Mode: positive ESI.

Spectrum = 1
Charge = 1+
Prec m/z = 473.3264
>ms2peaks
[187.1487,100] "C14H19+"; [173.1332,90] "C13H17+"; [185.1332,89] "C14H17+"; [201.1640,69] "C15H21+"; [159.1172,65] "C12H15+"; [147.1177,59] "C11H15+"
[175.1483,57] "C13H19+"; [145.1018,55] "C11H13+"; [161.1323,49] "C12H17+"; [233.1553,48] "C15H21O2+"; [189.1640,47] "C14H21+"; [177.1647,46] "C13H21+"
[107.0864,46] "C8H11+"; [149.1326,42] "C11H17+"; [199.1491,41] "C15H19+"; [119.0866,39] "C9H11+"; [393.3158,39] "C28H41O+ (loss of CH4O4)"; [171.1177,37] "C13H15+"
[203.1445,35] "C14H19O+"; [135.1176,33] "C10H15+"; [191.1420,32]; [205.1594,32] "C14H21O+"
Annotation: Likely formula C29H44O5 ([M+H]+, ion C29H45O5+). Confidence 0.84. tR 316 s.

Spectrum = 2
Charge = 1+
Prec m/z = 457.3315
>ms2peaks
[177.1640,100] "C13H21+"; [175.1492,36] "C13H19+"; [145.1020,31] "C11H13+"; [173.1319,30]; [187.1489,27] "C14H19+"; [189.1647,27] "C14H21+"
[159.1175,26] "C12H15+"; [147.1173,20] "C11H15+"; [149.1340,20] "C11H17+"; [119.0861,19] "C9H11+"; [121.1016,19] "C9H13+"; [161.1335,19] "C12H17+"
[133.1012,19] "C10H13+"; [199.1494,19] "C15H19+"; [201.1644,18] "C15H21+"; [131.0859,13] "C10H11+"; [178.1667,13]; [135.1193,13]
[203.1798,12] "C15H23+"; [157.1018,12] "C12H13+"; [95.0875,12]; [171.1165,12]
Annotation: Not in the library, but it fragments like Betulonic acid (C=C(C)C1CCC2(C(=O)O)CCC3(C)C(CCC4C5(C)CCC(=O)C(C)(C)C5CCC43C)C12) offset by +1.9793 = +O -CH2. (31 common, 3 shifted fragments) Formula C29H44O4, [M+H]+. The scaffold is a hypothesis. tR 302 s.

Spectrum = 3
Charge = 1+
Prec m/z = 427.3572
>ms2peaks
[161.1327,100] "C12H17+"; [201.1646,93] "C15H21+"; [219.1754,87] "C15H23O+"; [159.1171,83] "C12H15+"; [119.0857,81] "C9H11+"; [189.1646,70] "C14H21+"
[145.1025,69] "C11H13+"; [121.1024,67] "C9H13+"; [187.1480,53] "C14H19+"; [133.1023,53] "C10H13+"; [147.1176,48] "C11H15+"; [175.1493,47] "C13H19+"
[107.0859,46] "C8H11+"; [215.1803,45] "C16H23+"; [173.1335,43] "C13H17+"; [109.1015,41] "C8H13+"; [191.1805,37] "C14H23+"; [135.1178,35] "C10H15+"
[95.0862,35] "C7H11+"; [149.1339,34] "C11H17+"; [177.1647,33] "C13H21+"; [409.3469,32] "C29H45O+ (loss of H2O)"
Annotation: The ion is C29H47O2+. Class: Prenol lipids. Confidence 1.00. tR 369 s.

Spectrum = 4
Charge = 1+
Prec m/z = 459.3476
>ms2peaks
[187.1491,100] "C14H19+"; [233.1541,91] "C15H21O2+"; [177.1646,46] "C13H21+"; [173.1334,40] "C13H17+"; [201.1648,40] "C15H21+"; [175.1488,38] "C13H19+"
[161.1331,37] "C12H17+"; [189.1645,37] "C14H21+"; [145.1021,34] "C11H13+"; [119.0863,34] "C9H11+"; [147.1177,30] "C11H15+"; [247.1689,26] "C16H23O2+"
[121.1020,25] "C9H13+"; [159.1175,23] "C12H15+"; [133.1016,22] "C10H13+"; [95.0864,22] "C7H11+"; [205.1597,21] "C14H21O+"; [203.1801,19] "C15H23+"
[188.1524,19]; [395.3301,18]; [234.1575,18]; [149.1333,18] "C11H17+"
Annotation: Likely formula C29H46O4 ([M+H]+, ion C29H47O4+). Class: Prenol lipids. Confidence 0.98. tR 364 s.

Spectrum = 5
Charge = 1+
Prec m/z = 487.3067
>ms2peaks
[487.3044,100] "C29H43O6+ (precursor)"; [469.2957,72] "C29H41O5+ (loss of H2O)"; [177.1643,66] "C13H21+"; [175.1486,61] "C13H19+"; [159.1182,54] "C12H15+"; [173.1328,46] "C13H17+"
[441.3015,46] "C28H41O4+ (loss of CH2O2)"; [219.1386,46] "C14H19O2+"; [203.1430,42] "C14H19O+"; [163.1476,40]; [423.2903,34] "C28H39O3+ (loss of CH2O2 + H2O)"; [121.1020,29] "C9H13+"
[161.1329,27] "C12H17+"; [119.0868,27] "C9H11+"; [133.1014,25] "C10H13+"; [145.1024,24] "C11H13+"; [147.1172,22] "C11H15+"; [189.1640,22] "C14H21+"
[377.2860,22] "C27H37O+ (loss of C2H6O5)"; [185.1336,22] "C14H17+"; [451.2834,22]; [470.3035,21] "C29H42O5+•"
Annotation: Likely formula C29H42O6 ([M+H]+, ion C29H43O6+). Confidence 0.91. tR 299 s.

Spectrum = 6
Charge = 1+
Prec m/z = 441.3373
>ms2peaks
[233.1539,100] "C15H21O2+"; [187.1486,97] "C14H19+"; [299.2582,48] "C18H35O3+ (loss of C11H10)"; [173.1338,39] "C13H17+"; [145.1017,37] "C11H13+"; [159.1178,35] "C12H15+"
[189.1648,33] "C14H21+"; [201.1646,33] "C15H21+"; [119.0867,32] "C9H11+"; [175.1494,31] "C13H19+"; [121.1014,31] "C9H13+"; [161.1328,30] "C12H17+"
[177.1655,26] "C13H21+"; [147.1170,24] "C11H15+"; [149.1340,23] "C11H17+"; [247.1692,23] "C16H23O2+ (loss of C13H22O)"; [133.1016,22] "C10H13+"; [95.0859,21] "C7H11+"
[109.1021,21] "C8H13+"; [219.1380,20] "C14H19O2+"; [185.1322,20] "C14H17+"; [163.1491,19] "C12H19+"
Annotation: The ion is C29H45O3+. Confidence 1.00. tR 364 s.

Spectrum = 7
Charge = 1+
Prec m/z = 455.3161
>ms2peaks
[187.1494,100] "C14H19+"; [185.1334,96] "C14H17+"; [145.1019,79] "C11H13+"; [159.1181,70] "C12H15+"; [173.1328,68] "C13H17+"; [119.0862,67] "C9H11+"
[201.1646,60] "C15H21+"; [191.1443,54] "C13H19O+"; [107.0870,50] "C8H11+"; [161.1335,50] "C12H17+"; [175.1481,46] "C13H19+"; [109.1020,45] "C8H13+"
[391.2995,45] "C28H39O+ (loss of CH2O2 + H2O)"; [199.1498,42] "C15H19+"; [121.1007,40] "C9H13+"; [189.1635,40]; [163.1487,39] "C12H19+"; [205.1596,37] "C14H21O+"
[203.1427,35]; [133.1012,34] "C10H13+"; [147.1182,34] "C11H15+"; [183.1194,34]
Annotation: The ion is C29H43O4+. Confidence 0.99. tR 315 s.

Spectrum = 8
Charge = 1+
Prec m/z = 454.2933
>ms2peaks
[187.1485,100] "C14H19+"; [233.1553,74] "C15H21O2+"; [173.1333,56] "C13H17+"; [147.1192,56]; [201.1646,49] "C15H21+"; [161.1326,47] "C12H17+"
[175.1492,46] "C13H19+"; [121.1021,44] "C9H13+"; [189.1656,43] "C14H21+"; [205.1583,42]; [159.1177,37] "C12H15+"; [313.2736,36] "C19H37O3+ (loss of C2H8NO4P)"
[133.1026,36] "C10H13+"; [145.1030,36] "C11H13+"; [95.0863,35] "C7H11+"; [177.1648,35] "C13H21+"; [119.0856,33] "C9H11+"; [150.0921,31] "C9H12NO+"
[393.3154,30]; [109.1023,26] "C8H13+"; [163.1469,25]; [149.1327,24] "C11H17+"
Annotation: [M+H]+ of LPE 16:0, C21H44NO7P (rule-based lipid annotation). tR 387 s.

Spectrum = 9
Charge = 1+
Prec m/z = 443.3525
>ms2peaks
[189.1647,100] "C14H21+"; [175.1485,91] "C13H19+"; [161.1337,79] "C12H17+"; [159.1180,72] "C12H15+"; [177.1635,71] "C13H21+"; [147.1173,67] "C11H15+"
[119.0862,61] "C9H11+"; [133.1021,61] "C10H13+"; [107.0862,58] "C8H11+"; [95.0865,56] "C7H11+"; [187.1494,56] "C14H19+"; [121.1016,54] "C9H13+"
[109.1023,51] "C8H13+"; [135.1184,49] "C10H15+"; [203.1808,48] "C15H23+"; [149.1330,46] "C11H17+"; [425.3422,44] "C29H45O2+ (loss of H2O)"; [443.3527,42] "C29H47O3+ (precursor)"
[173.1335,40] "C13H17+"; [145.1022,39] "C11H13+"; [163.1485,35] "C12H19+"; [201.1635,34] "C15H21+"
Annotation: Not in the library, but it fragments like Soyaspongenol C (CC1(C)C=CC2(C)CCC3(C)C(=CCC4C5(C)CCC(O)C(C)(CO)C5CCC43C)C2C1) offset by +1.9793 = +O -CH2. 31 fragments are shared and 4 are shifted. Formula C29H46O3, [M+H]+. The scaffold is a hypothesis. tR 346 s.

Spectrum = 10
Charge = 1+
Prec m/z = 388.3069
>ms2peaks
[132.0664,100] "C5H10NO3+"; [86.0604,45] "C4H8NO+"; [324.2914,40] "C20H38NO2+ (loss of CH2O2 + H2O)"; [388.3087,34] "C21H42NO5+ (precursor)"; [95.0870,20] "C7H11+"; [306.2801,19] "C20H36NO+ (loss of CH6O4)"
[352.2810,15]; [342.2986,15]; [370.2997,15] "C21H40NO4+ (loss of H2O)"; [102.0552,14] "C4H8NO2+"; [116.0711,10] "C5H10NO2+"; [322.2718,9]
[109.1030,8] "C8H13+"; [93.0721,8]; [325.2940,8]; [288.2686,7] "C20H34N+ (loss of CH8O5)"; [146.0832,7] "C6H12NO3+"; [104.0725,7]
[108.0821,7] "C7H10N+"; [133.1005,6]; [245.2255,6]; [294.2774,6]
Annotation: Likely formula C21H41NO5 ([M+H]+, ion C21H42NO5+). Confidence 0.80. tR 350 s.

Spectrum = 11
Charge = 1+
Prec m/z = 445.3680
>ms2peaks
[219.1750,100] "C15H23O+"; [201.1650,82] "C15H21+"; [161.1330,75] "C12H17+"; [175.1491,68] "C13H19+"; [159.1186,63] "C12H15+"; [119.0866,62] "C9H11+"
[189.1637,59] "C14H21+"; [427.3572,55] "C29H47O2+ (loss of H2O)"; [121.1025,51] "C9H13+"; [145.1016,50] "C11H13+"; [409.3478,44] "C29H45O+ (loss of 2 H2O)"; [149.1336,43] "C11H17+"
[177.1649,43] "C13H21+"; [109.1014,42] "C8H13+"; [133.1018,42] "C10H13+"; [95.0864,42] "C7H11+"; [147.1175,40] "C11H15+"; [233.1901,39] "C16H25O+"
[173.1329,37] "C13H17+"; [203.1807,37] "C15H23+"; [105.0709,36] "C8H9+"; [107.0862,32] "C8H11+"
Annotation: Likely formula C29H48O3 ([M+H]+, ion C29H49O3+). Confidence 0.72. tR 370 s.

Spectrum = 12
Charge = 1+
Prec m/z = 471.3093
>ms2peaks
[177.1646,100] "C13H21+"; [173.1326,77] "C13H17+"; [187.1494,73] "C14H19+"; [175.1470,72]; [147.1176,70] "C11H15+"; [121.1009,63] "C9H13+"
[159.1178,61] "C12H15+"; [119.0862,60] "C9H11+"; [185.1333,58] "C14H17+"; [161.1316,54]; [133.1013,50] "C10H13+"; [135.1177,49] "C10H15+"
[203.1453,45] "C14H19O+"; [145.1008,44]; [171.1185,38] "C13H15+"; [191.1453,38]; [95.0864,38]; [149.1321,35]
[131.0854,33] "C10H11+"; [219.1362,32]; [233.1555,31] "C15H21O2+"; [199.1513,31]
Annotation: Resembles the [M+H]+ spectrum of Bridgesigenin A (CC1(CO)CC2C3=CCC4C5(C)CCC(O)C(C)(C)C5CCC4(C)C3(C)C3CC2(CC1O)C(=O)O3, m/z 487.3418); the precursor differs by -CH4. (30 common, 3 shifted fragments) So [M+H]+ of C29H42O5. The scaffold is a hypothesis. tR 312 s.

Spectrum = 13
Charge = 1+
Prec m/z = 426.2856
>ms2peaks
[408.2750,100] "C23H38NO5+ (loss of H2O)"; [426.2852,45] "C23H40NO6+ (precursor)"; [409.2774,26]; [298.2757,13] "C18H36NO2+ (loss of C5H4O4)"; [328.2130,10] "C17H30NO5+ (loss of C6H10O)"; [310.2032,7] "C17H28NO4+ (loss of C6H12O2)"
[424.2798,6]; [312.1830,6] "C16H26NO5+ (loss of C7H14O)"; [119.0867,5] "C9H11+"; [121.1020,5] "C9H13+"; [95.0871,5] "C7H11+"; [173.1340,5] "C13H17+"
[133.1008,5] "C10H13+"; [157.1023,5] "C12H13+"; [109.1014,5] "C8H13+"
Annotation: Likely formula C23H39NO6 ([M+H]+, ion C23H40NO6+). Confidence 0.72. tR 313 s.

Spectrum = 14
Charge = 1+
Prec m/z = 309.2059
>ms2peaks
[165.0915,100] "C10H13O2+ (loss of C8H16O2)"; [193.1233,16] "C12H17O2+ (loss of C6H12O2)"; [166.0951,14]; [95.0874,5]; [123.0464,4]; [135.0804,4] "C9H11O+ (loss of C9H18O3)"
[109.0664,4] "C7H9O+"; [109.0291,4] "C6H5O2+"
Annotation: Likely formula C18H28O4 ([M+H]+, ion C18H29O4+). Confidence 0.93. tR 384 s.

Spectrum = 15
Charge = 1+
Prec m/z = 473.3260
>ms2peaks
[177.1645,100] "C13H21+"; [178.1685,18]; [189.1652,16] "C14H21+"; [187.1481,16] "C14H19+"; [173.1337,15] "C13H17+"; [95.0863,15] "C7H11+"
[219.1386,13] "C14H19O2+"; [121.1019,13] "C9H13+"; [161.1351,12]; [149.1342,12] "C11H17+"; [135.1179,9] "C10H15+"; [175.1472,8]
[159.1183,8] "C12H15+"; [133.1007,8]; [233.1539,8] "C15H21O2+"; [147.1173,8] "C11H15+"; [471.3105,7]; [229.1965,7] "C17H25+"
[107.0866,7] "C8H11+"; [185.1334,7] "C14H17+"; [409.3218,7]; [105.0711,7] "C8H9+"
Annotation: Likely formula C29H44O5 ([M+H]+, ion C29H45O5+). Confidence 0.91. tR 368 s.

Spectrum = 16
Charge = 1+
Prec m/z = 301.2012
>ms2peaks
[95.0867,100] "C7H11+"; [201.1653,96] "C15H21+ (loss of CH8O5)"; [109.1020,89] "C8H13+ (loss of C8H16O5)"; [81.0714,86] "C6H9+"; [135.1178,77] "C10H15+ (loss of C6H14O5)"; [145.1022,59] "C11H13+ (loss of C5H16O5)"
[119.0864,47] "C9H11+ (loss of C7H18O5)"; [121.1022,35] "C9H13+ (loss of C7H16O5)"; [219.1737,32]; [131.0852,31] "C10H11+ (loss of C6H18O5)"; [159.1180,30] "C12H15+ (loss of C4H14O5)"; [137.0956,30]
[107.0860,29] "C8H11+ (loss of C8H18O5)"; [149.0963,28] "C10H13O+ (loss of C6H16O4)"; [237.1855,26] "C15H25O2+ (loss of CH2O2 + H2O)"; [93.0709,26] "C7H9+"; [163.1125,25] "C11H15O+ (loss of C5H14O4)"; [123.1163,25]
[133.1023,24] "C10H13+ (loss of C6H16O5)"; [229.1592,24] "C16H21O+ (loss of H8O4)"; [177.1660,23] "C13H21+ (loss of C3H8O5)"; [79.0556,20] "C6H7+"
Annotation: Likely formula C16H28O5 ([M+H]+, ion C16H29O5+). Confidence 0.98. tR 294 s.

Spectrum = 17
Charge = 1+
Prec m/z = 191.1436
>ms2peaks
[107.0500,100] "C7H7O+ (loss of C6H12)"; [121.0649,32] "C8H9O+ (loss of C5H10)"; [103.0546,11] "C8H7+ (loss of C5H12O)"; [149.0962,8] "C10H13O+ (loss of C3H6)"; [135.0818,7] "C9H11O+ (loss of C4H8)"; [108.0529,7]
[91.0546,5] "C7H7+ (loss of C6H12O)"
Annotation: The ion is C13H19O+. Confidence 1.00. tR 330 s.

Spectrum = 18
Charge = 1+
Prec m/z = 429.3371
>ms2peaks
[203.1436,100] "C14H19O+"; [429.3364,86] "C28H45O3+ (precursor)"; [427.3220,69]; [137.0965,30] "C9H13O+"; [205.1597,22] "C14H21O+"; [175.1491,20] "C13H19+"
[187.1495,19] "C14H19+"; [217.1606,19] "C15H21O+"; [191.1424,17]; [411.3286,16] "C28H43O2+ (loss of H2O)"; [189.1651,15] "C14H21+"; [204.1474,15]
[121.1026,14] "C9H13+"; [105.0699,14] "C8H9+"; [201.1632,14]; [145.1012,13] "C11H13+"; [109.1026,13] "C8H13+"; [219.1741,13] "C15H23O+"
[161.1333,13] "C12H17+"; [119.0862,12] "C9H11+"; [147.1176,12] "C11H15+"; [135.1183,12] "C10H15+"
Annotation: The ion is C28H45O3+. Confidence 1.00. tR 388 s.

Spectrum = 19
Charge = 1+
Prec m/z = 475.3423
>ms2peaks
[177.1642,100] "C13H21+"; [187.1483,19] "C14H19+"; [189.1633,17]; [121.1016,16] "C9H13+"; [175.1487,16] "C13H19+"; [145.1019,15] "C11H13+"
[159.1174,15] "C12H15+"; [173.1334,14] "C13H17+"; [119.0863,13] "C9H11+"; [178.1670,12]; [147.1169,11] "C11H15+"; [201.1637,11] "C15H21+"
[133.1022,10] "C10H13+"; [161.1325,10] "C12H17+"; [149.1325,10] "C11H17+"; [95.0866,9] "C7H11+"; [107.0859,9] "C8H11+"; [199.1491,8] "C15H19+"
[109.1024,7] "C8H13+"; [135.1182,7] "C10H15+"; [185.1317,7]; [105.0716,7] "C8H9+"
Annotation: Likely formula C29H46O5 ([M+H]+, ion C29H47O5+). Confidence 0.93. tR 305 s.

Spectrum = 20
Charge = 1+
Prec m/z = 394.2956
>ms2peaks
[376.2862,100] "C23H38NO3+ (loss of H2O)"; [394.2956,41] "C23H40NO4+ (precursor)"; [358.2762,34] "C23H36NO2+ (loss of 2 H2O)"; [377.2912,28]; [359.2750,9]; [105.0702,8] "C8H9+"
[330.2762,8]; [131.0865,8] "C10H11+"; [149.0834,8]; [95.0870,7] "C7H11+"; [362.2677,6]; [375.2984,6]
[121.1015,6] "C9H13+"; [133.1000,6]; [145.1030,6] "C11H13+"; [185.1317,5]; [149.1338,5] "C11H17+"; [358.2335,5]
[356.2622,4]; [246.1892,4]; [201.1635,4] "C15H21+ (loss of C8H19NO4)"; [392.2825,4]
Annotation: The ion is C23H40NO4+. Confidence 0.99. tR 306 s.

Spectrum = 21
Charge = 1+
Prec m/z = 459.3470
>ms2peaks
[177.1641,100] "C13H21+"; [175.1489,55] "C13H19+"; [173.1333,48] "C13H17+"; [187.1487,42] "C14H19+"; [147.1171,41] "C11H15+"; [159.1180,41] "C12H15+"
[119.0865,40] "C9H11+"; [189.1647,37] "C14H21+"; [161.1337,34] "C12H17+"; [121.1019,30] "C9H13+"; [95.0867,29] "C7H11+"; [149.1335,27] "C11H17+"
[441.3367,26] "C29H45O3+ (loss of H2O)"; [201.1635,26] "C15H21+"; [133.1029,26] "C10H13+"; [145.1015,25] "C11H13+"; [135.1180,24] "C10H15+"; [199.1495,23] "C15H19+"
[109.1018,23] "C8H13+"; [203.1796,22] "C15H23+"; [163.1494,21] "C12H19+"; [185.1355,19]
Annotation: The ion is C29H47O4+. Class: Prenol lipids. Confidence 1.00. tR 343 s.

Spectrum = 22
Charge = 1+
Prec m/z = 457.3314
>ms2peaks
[187.1489,100] "C14H19+"; [233.1537,63] "C15H21O2+"; [173.1329,60] "C13H17+"; [161.1329,49] "C12H17+"; [159.1178,43] "C12H15+"; [145.1016,42] "C11H13+"
[393.3163,39] "C28H41O+ (loss of CH2O2 + H2O)"; [119.0868,39] "C9H11+"; [175.1495,39] "C13H19+"; [201.1643,34] "C15H21+"; [205.1590,31] "C14H21O+"; [147.1176,30] "C11H15+"
[189.1640,28] "C14H21+"; [95.0864,26] "C7H11+"; [121.1023,24] "C9H13+"; [107.0863,24] "C8H11+"; [439.3164,21]; [163.1489,20] "C12H19+"
[133.1012,20] "C10H13+"; [411.3264,20] "C28H43O2+ (loss of CH2O2)"; [215.1798,20] "C16H23+"; [313.2750,19]
Annotation: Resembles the [M+H]+ spectrum of Platanic acid (CC(=O)C1CCC2(C(=O)O)CCC3(C)C(CCC4C5(C)CCC(O)C(C)(C)C5CCC43C)C12, m/z 459.3469); the precursor differs by -H2. 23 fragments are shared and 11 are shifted. That gives C29H44O4 ([M+H]+). The scaffold is a hypothesis. tR 386 s.

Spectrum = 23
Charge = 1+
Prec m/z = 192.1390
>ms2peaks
[119.0505,100] "C8H7O+ (loss of C4H11N)"; [91.0556,32] "C7H7+ (loss of C5H11NO)"; [135.0433,23]; [192.1395,20] "C12H18NO+ (precursor)"; [107.0510,11] "C7H7O+ (loss of C5H11N)"; [134.0983,6] "C9H12N+ (loss of C3H6O)"
[105.0721,5]; [152.0133,5]
Annotation: The ion is C12H18NO+. Class: Benzene and substituted derivatives. Confidence 1.00. tR 284 s.

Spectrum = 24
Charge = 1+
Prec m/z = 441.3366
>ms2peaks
[175.1495,100] "C13H19+"; [187.1482,84] "C14H19+"; [145.1013,82] "C11H13+"; [177.1661,82]; [147.1178,79] "C11H15+"; [189.1643,78] "C14H21+"
[161.1330,76] "C12H17+"; [173.1331,69] "C13H17+"; [149.1330,67] "C11H17+"; [133.1018,67] "C10H13+"; [119.0864,65] "C9H11+"; [159.1169,65] "C12H15+"
[203.1789,64]; [121.1018,64] "C9H13+"; [135.1173,54] "C10H15+"; [201.1644,49] "C15H21+"; [107.0854,49] "C8H11+"; [205.1579,47]
[163.1476,42]; [95.0860,35] "C7H11+"; [109.1019,34] "C8H13+"; [171.1159,32]
Annotation: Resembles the [M+H-H2O]+ spectrum of arjunic acid (CC1(C)CCC2(C(=O)O)CCC3(C)C(=CCC4C5(C)CC(O)C(O)C(C)(C)C5CCC43C)C2C1O, m/z 471.3469); the precursor differs by -CH2O. (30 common, 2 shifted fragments) That gives C29H45O3+. Treat the relationship as a lead only. May be an in-source fragment of scan 21. tR 343 s.

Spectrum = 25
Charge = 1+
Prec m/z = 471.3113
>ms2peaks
[173.1329,100] "C13H17+"; [187.1485,65] "C14H19+"; [159.1167,57] "C12H15+"; [189.1646,56] "C14H21+"; [147.1175,51] "C11H15+"; [133.1017,50] "C10H13+"
[145.1010,41] "C11H13+"; [175.1494,38] "C13H19+"; [381.3135,38]; [161.1331,37] "C12H17+"; [201.1645,33] "C15H21+"; [121.1022,32] "C9H13+"
[185.1337,31] "C14H17+"; [199.1490,30] "C15H19+"; [149.1340,30] "C11H17+"; [119.0867,29] "C9H11+"; [171.1169,28] "C13H15+"; [105.0708,27] "C8H9+"
[135.1189,25]; [471.3121,21] "C29H43O5+ (precursor)"; [163.1484,20] "C12H19+"; [107.0870,19] "C8H11+"
Annotation: The ion is C29H43O5+. Confidence 1.00. tR 344 s.

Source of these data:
Source given for the study: Rhinoceros
MS platform: maXis
Preparation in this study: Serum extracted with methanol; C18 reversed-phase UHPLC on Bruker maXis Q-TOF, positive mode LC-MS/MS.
Run details: extract: methanol; material: serum
Title: SD Zoo - Rhino serum - 2020
